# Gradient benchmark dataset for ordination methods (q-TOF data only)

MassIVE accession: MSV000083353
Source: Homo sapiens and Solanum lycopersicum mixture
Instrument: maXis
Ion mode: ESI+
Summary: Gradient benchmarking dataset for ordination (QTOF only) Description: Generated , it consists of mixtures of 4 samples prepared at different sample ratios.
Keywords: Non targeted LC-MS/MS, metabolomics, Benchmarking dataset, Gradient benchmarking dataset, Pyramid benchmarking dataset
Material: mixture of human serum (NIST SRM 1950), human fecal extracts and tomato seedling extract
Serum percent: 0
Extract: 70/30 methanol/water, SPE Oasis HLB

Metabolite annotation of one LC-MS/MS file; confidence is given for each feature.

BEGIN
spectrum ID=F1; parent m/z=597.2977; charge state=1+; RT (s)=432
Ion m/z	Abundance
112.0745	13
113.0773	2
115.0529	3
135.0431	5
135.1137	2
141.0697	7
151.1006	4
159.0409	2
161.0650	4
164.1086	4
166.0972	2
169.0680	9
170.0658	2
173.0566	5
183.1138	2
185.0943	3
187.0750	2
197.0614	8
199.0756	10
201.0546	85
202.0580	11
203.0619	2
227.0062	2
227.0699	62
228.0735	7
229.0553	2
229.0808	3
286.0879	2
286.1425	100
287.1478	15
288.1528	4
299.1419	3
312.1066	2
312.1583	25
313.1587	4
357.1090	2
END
Composition C36H41N2O6+; not identified further. Likely class: Benzodioxoles. Estimated probability 0.98.

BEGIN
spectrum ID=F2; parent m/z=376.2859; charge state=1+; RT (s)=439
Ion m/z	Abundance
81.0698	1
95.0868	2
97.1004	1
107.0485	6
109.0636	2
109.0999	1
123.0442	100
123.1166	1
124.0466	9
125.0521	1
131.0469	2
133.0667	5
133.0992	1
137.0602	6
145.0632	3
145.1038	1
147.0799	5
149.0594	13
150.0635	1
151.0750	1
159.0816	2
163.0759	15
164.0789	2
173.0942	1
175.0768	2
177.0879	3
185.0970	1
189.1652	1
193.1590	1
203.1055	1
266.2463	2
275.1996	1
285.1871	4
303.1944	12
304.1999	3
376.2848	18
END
Composition C23H38NO3+; not identified further. Likely class: Phenols. Estimated probability 0.99.

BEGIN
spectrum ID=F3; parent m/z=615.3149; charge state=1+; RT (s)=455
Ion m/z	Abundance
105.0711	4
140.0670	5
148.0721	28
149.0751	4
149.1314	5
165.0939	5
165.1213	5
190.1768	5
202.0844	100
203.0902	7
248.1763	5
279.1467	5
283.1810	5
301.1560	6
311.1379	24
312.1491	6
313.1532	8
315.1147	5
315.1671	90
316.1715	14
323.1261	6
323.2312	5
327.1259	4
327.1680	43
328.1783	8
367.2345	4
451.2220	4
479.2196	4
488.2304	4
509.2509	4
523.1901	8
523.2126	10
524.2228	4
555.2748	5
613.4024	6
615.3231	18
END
C33H44N4NaO6+; most likely C33H44N4O6 as [M+Na]+. No structure assigned. Likely class: Tetrapyrroles and derivatives. Estimated probability 0.92.
Structure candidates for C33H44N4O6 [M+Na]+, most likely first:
14% C=CC1=C(C)C(Cc2[nH]c(CC3=C(CCC(=O)O)C(C)C(=CC4NC(=O)C(C)C4CC)N3)c(CCC(=O)O)c2C)NC1=O
86% none of these

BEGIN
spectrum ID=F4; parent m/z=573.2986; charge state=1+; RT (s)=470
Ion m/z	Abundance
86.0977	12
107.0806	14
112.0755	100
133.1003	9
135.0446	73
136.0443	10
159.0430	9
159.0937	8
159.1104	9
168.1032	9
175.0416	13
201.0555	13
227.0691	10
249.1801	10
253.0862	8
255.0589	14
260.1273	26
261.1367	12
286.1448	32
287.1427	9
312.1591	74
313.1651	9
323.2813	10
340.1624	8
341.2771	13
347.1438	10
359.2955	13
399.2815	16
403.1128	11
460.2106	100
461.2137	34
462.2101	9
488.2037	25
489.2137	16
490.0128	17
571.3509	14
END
C34H41N2O6+; most likely C34H40N2O6 as [M+H]+. No structure assigned. Likely class: Benzodioxoles. Estimated probability 0.94.
Structure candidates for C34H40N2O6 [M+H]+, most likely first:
27% O=C(C1C=CC(c2ccc3c(c2)OCO3)C(C(=O)N2CCCCC2)C1CCc1ccc2c(c1)OCO2)N1CCCCC1
6% O=C(C=CC1C(CCc2ccc3c(c2)OCO3)C(C(=O)N2CCCCC2)C1c1ccc2c(c1)OCO2)N1CCCCC1
5% O=C(C1C=CC(c2ccc3c(c2)OCO3)C(CCc2ccc3c(c2)OCO3)C1C(=O)N1CCCCC1)N1CCCCC1 (in silico)
62% none of these

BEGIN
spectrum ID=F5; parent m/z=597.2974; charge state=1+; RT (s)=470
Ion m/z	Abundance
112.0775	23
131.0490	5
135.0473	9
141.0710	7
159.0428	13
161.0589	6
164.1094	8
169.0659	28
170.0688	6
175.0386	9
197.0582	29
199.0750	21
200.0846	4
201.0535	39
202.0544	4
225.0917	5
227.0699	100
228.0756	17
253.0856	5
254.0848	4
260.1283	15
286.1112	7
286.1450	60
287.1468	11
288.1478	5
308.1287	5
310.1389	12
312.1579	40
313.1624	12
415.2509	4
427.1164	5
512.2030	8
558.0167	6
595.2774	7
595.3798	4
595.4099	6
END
C36H41N2O6+; most likely C36H40N2O6 as [M+H]+. No structure assigned. Likely class: Benzodioxoles. Estimated probability 0.96.
Structure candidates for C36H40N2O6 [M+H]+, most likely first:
7% O=C(C1C=CC(C=Cc2ccc3c(c2)OCO3)C(C=Cc2ccc3c(c2)OCO3)C1C(=O)N1CCCCC1)N1CCCCC1
5% Pipercyclobutanamide B, O=C(C=CC1C(C=CC=Cc2ccc3c(c2)OCO3)C(C(=O)N2CCCCC2)C1c1ccc2c(c1)OCO2)N1CCCCC1
4% O=C(C=CC1C(C=Cc2ccc3c(c2)OCO3)C(C=Cc2ccc3c(c2)OCO3)C1C(=O)N1CCCCC1)N1CCCCC1
4% O=C(C=CC1C(C=Cc2ccc3c(c2)OCO3)C(C=CC(=O)N2CCCCC2)C1c1ccc2c(c1)OCO2)N1CCCCC1 (in silico)
80% none of these

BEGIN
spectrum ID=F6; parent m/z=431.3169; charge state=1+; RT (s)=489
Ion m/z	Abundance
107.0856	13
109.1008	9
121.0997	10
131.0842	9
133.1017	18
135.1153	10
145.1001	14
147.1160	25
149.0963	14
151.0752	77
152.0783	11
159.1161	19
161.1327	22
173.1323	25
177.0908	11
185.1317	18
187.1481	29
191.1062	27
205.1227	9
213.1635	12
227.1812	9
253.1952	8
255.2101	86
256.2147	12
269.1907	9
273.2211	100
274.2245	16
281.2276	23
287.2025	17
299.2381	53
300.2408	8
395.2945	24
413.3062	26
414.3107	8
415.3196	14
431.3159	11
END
Composition C27H43O4+; not identified further. Likely class: Steroids and steroid derivatives. Estimated probability 1.00.

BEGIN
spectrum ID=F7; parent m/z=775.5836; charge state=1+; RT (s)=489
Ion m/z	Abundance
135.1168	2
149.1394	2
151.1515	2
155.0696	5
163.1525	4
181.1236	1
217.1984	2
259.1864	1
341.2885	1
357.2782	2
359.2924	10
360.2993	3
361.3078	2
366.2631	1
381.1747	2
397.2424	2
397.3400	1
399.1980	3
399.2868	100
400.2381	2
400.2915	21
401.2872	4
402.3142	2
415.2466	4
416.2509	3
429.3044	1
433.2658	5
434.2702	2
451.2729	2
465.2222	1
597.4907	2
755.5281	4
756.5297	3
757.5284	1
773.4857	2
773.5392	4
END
Composition C48H80NaO6+; not identified further. Likely class: Steroids and steroid derivatives. Estimated probability 1.00.

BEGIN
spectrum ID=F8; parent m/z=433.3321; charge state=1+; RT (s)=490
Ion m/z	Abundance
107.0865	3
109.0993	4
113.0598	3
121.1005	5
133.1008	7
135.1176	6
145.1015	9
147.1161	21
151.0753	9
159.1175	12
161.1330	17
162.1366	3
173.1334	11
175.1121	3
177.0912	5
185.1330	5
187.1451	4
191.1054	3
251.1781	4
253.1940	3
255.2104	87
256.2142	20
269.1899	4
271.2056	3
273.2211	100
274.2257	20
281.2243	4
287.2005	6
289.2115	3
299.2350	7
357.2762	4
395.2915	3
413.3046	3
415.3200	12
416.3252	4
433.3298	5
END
Composition C27H45O4+; not identified further. Estimated probability 1.00.

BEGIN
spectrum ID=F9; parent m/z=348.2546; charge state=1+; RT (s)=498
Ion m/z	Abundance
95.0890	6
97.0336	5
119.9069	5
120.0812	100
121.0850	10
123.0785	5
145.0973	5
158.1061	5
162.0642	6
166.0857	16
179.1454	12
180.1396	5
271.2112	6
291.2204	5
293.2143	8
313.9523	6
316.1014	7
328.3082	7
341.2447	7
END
Composition C21H34NO3+; not identified further. Likely class: Carboxylic acids and derivatives. Estimated probability 1.00.

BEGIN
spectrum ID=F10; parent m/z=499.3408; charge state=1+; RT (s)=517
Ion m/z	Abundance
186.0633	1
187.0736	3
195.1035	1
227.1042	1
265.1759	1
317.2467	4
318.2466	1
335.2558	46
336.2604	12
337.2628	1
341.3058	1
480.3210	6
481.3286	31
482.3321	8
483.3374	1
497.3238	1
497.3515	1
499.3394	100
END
C29H48NaO5+; most likely C29H48O5 as [M+Na]+. No structure assigned. Likely class: Prenol lipids. Estimated probability 0.99.
Structure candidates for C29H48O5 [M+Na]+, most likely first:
20% CC1=C(C)C(=O)C(CCC(C)(O)CCCC(C)CCCC(C)CCCC(C)C(=O)O)=C(C)C1=O
14% Cc1c(C)c2c(c(C)c1O)CCC(C)(CCCC(C)CCCC(C)(O)CCCC(C)C(=O)O)O2 (in silico)
66% none of these

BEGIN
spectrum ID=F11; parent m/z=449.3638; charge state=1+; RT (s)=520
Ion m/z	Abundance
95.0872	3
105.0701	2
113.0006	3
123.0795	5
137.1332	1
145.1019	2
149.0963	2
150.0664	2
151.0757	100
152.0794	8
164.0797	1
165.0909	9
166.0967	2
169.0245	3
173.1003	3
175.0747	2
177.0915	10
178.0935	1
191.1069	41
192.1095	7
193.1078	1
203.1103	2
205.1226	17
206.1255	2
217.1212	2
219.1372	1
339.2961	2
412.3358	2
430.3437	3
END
C28H49O4+; most likely C28H48O4 as [M+H]+. No structure assigned. Likely class: Prenol lipids. Estimated probability 0.96.

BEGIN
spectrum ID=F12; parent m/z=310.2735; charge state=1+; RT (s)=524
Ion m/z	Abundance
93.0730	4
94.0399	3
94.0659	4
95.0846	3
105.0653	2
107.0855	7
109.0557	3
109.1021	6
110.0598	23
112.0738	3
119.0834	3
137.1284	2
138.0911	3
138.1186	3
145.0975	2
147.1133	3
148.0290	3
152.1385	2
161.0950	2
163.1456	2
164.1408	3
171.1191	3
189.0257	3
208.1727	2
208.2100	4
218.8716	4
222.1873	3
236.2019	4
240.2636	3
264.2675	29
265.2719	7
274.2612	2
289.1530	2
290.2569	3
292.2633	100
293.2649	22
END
Composition C19H36NO2+; not identified further. Estimated probability 1.00.

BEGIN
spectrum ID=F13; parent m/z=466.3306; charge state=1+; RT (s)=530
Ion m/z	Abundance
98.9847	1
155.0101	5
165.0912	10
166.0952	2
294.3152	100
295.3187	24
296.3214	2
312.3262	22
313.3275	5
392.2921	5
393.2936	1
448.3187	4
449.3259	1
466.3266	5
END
Composition C23H49NO6P+; not identified further. Likely class: Glycerophospholipids. Estimated probability 1.00.

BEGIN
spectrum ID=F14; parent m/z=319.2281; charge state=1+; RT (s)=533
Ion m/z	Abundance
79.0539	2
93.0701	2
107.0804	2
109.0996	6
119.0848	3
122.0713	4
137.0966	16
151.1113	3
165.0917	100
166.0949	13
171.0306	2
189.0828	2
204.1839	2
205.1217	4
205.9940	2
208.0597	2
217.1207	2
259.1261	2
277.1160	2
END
C20H31O3+; most likely C20H30O3 as [M+H]+. No structure assigned. Likely class: Benzopyrans. Estimated probability 0.93.
Structure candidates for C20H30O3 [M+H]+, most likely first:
48% CC(=O)C(C)CCCC1(C)CCc2c(C)c(O)c(C)c(C)c2O1
14% CCCCCCC1(C)CCc2c(C=O)c(OC)c(C)c(C)c2O1
8% Cc1c(C)c2c(c(C)c1O)CCC(C)(CC1CC(C)CCO1)O2
4% Cc1c(C)c2c(c(C)c1O)CC(C)C(C)(C1CC(C)CCO1)O2
26% none of these

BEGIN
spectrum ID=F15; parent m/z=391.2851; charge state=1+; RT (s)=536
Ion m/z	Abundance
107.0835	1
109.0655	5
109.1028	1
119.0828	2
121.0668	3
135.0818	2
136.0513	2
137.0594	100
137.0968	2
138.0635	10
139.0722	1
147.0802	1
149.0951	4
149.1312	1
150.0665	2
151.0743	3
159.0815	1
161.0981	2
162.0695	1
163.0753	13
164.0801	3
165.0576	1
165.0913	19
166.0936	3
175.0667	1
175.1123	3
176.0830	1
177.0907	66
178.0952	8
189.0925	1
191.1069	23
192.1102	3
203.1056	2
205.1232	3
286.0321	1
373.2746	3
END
Composition C24H39O4+; not identified further. Estimated probability 0.99.

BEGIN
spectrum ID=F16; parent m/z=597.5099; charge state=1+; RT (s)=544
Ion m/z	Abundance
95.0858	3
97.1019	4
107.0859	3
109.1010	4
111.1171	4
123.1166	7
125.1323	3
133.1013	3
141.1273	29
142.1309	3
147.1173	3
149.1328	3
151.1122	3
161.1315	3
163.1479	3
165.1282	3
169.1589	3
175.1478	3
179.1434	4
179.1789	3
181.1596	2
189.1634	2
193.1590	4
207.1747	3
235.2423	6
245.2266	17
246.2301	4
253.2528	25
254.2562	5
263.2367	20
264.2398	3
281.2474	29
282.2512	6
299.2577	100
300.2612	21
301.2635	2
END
Composition C36H69O6+; not identified further. Estimated probability 0.94.

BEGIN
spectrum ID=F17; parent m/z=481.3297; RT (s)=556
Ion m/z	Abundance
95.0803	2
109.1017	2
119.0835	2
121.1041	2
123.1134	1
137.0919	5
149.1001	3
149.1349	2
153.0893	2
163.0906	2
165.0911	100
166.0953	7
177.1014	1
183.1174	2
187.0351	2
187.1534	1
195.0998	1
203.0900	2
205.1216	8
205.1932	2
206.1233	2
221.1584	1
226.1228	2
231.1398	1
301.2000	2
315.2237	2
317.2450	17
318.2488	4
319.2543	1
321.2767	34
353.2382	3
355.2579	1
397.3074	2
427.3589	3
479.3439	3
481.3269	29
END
Unknown.

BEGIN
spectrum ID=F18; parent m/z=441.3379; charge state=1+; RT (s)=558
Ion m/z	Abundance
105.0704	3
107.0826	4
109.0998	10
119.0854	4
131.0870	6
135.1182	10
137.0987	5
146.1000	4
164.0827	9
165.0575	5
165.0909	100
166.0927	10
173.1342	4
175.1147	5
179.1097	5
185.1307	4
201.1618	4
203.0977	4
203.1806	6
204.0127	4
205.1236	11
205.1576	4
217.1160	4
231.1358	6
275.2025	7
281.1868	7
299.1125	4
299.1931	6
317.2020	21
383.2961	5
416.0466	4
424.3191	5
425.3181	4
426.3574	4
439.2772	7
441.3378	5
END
Composition C29H45O3+; not identified further. Likely class: Prenol lipids. Estimated probability 0.97.
Structure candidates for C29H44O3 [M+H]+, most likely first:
11% Vatiquinone, CC(C)=CCCC(C)=CCCC(C)=CCCC(C)(O)CCC1=C(C)C(=O)C(C)=C(C)C1=O
11% 13'-hydroxy-alpha-tocotrienol, CC(=CCCC(C)=CCCC(C)=CCCC1(C)CCc2c(C)c(O)c(C)c(C)c2O1)CO
78% none of these
